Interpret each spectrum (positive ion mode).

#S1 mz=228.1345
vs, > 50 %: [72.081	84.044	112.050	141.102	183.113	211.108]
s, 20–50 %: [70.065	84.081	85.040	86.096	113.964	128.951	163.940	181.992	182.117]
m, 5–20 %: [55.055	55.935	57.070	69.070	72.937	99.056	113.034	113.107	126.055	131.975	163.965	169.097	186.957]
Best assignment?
Composition C10H18N3O3+; not identified further. Class: Carboxylic acids and derivatives. Eluted at 6.4 min.
Structure candidates for C10H17N3O3 [M+H]+, most likely first: Cordycedipeptide A, CCC(C)C1NC(=O)C(CC(N)=O)NC1=O 0.10; CC(C)C1NC(=O)C(CCC(N)=O)NC1=O (in silico) 0.09; CC(C)CC1NC(=O)C(CC(N)=O)NC1=O 0.07; none of these 0.74
Assigned peaks: 55.055 C4H7+; 57.070 C4H9+; 69.070 C5H9+; 70.065 C4H8N+; 72.081 C4H10N+; 84.044 C4H6NO+; 84.081 C5H10N+; 85.040 C3H5N2O+; 86.096 C5H12N+; 99.056 C4H7N2O+; 112.050 C4H6N3O+; 113.034 C4H5N2O2+; 113.107 C6H13N2+; 126.055 C6H8NO2+; 141.102 C7H13N2O+; 169.097 C8H13N2O2+; 183.113 C9H15N2O2+; 211.108 C10H15N2O3+

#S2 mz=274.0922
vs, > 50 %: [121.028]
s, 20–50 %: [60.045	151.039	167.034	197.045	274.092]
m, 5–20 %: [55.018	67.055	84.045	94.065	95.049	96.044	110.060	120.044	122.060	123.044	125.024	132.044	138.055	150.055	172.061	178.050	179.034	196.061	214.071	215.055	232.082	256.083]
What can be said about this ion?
Composition C11H16NO7+; not identified further. Class: Organooxygen compounds. Eluted at 6.4 min.
Assigned peaks: 55.018 C3H3O+; 60.045 C2H6NO+; 67.055 C5H7+; 84.045 C4H6NO+; 94.065 C6H8N+; 95.049 C6H7O+; 96.044 C5H6NO+; 110.060 C6H8NO+; 120.044 C7H6NO+; 121.028 C7H5O2+; 122.060 C7H8NO+; 123.044 C7H7O2+; 125.024 C6H5O3+; 132.044 C8H6NO+; 138.055 C7H8NO2+; 150.055 C8H8NO2+; 151.039 C8H7O3+; 167.034 C8H7O4+; 172.061 C7H10NO4+; 178.050 C9H8NO3+; 179.034 C9H7O4+; 196.061 C9H10NO4+; 197.045 C9H9O5+; 214.071 C9H12NO5+; 215.055 C9H11O6+; 232.082 C9H14NO6+; 274.092 C11H16NO7+ (precursor)

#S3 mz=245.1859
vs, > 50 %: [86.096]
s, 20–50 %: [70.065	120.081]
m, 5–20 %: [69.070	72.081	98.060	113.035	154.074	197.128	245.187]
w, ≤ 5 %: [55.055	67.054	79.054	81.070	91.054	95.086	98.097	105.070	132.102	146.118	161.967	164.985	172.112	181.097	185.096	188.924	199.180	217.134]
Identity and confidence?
[M+H]+ of C12H24N2O3. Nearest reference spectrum H-Leu-Ile-OH, CCC(C)C(NC(=O)C(N)CC(C)C)C(=O)O; the fit is partial, so an isomer is as likely. Belongs to Organic acids and derivatives / Carboxylic acids and derivatives. Eluted at 6.5 min.
Assigned peaks: 55.055 C4H7+; 69.070 C5H9+; 70.065 C4H8N+; 72.081 C4H10N+; 86.096 C5H12N+; 120.081 C8H10N+; 132.102 C6H14NO2+; 146.118 C7H16NO2+; 199.180 C11H23N2O+; 245.187 C12H25N2O3+ (precursor)

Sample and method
Organism or sample type: Mus musculus
MS platform: Q Exactive
Preparation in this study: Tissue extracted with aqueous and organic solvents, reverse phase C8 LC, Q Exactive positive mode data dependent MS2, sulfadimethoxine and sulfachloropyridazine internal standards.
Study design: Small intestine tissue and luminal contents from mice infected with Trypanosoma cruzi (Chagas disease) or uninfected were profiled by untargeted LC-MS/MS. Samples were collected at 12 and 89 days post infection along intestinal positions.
Run details: method: C8 reverse phase, positive mode, Q Exactive ddMS2; time: 89 days post infection; material: small intestine contents; treatment: uninfected control
Study: Mice GIMap Small-Intestine Positive
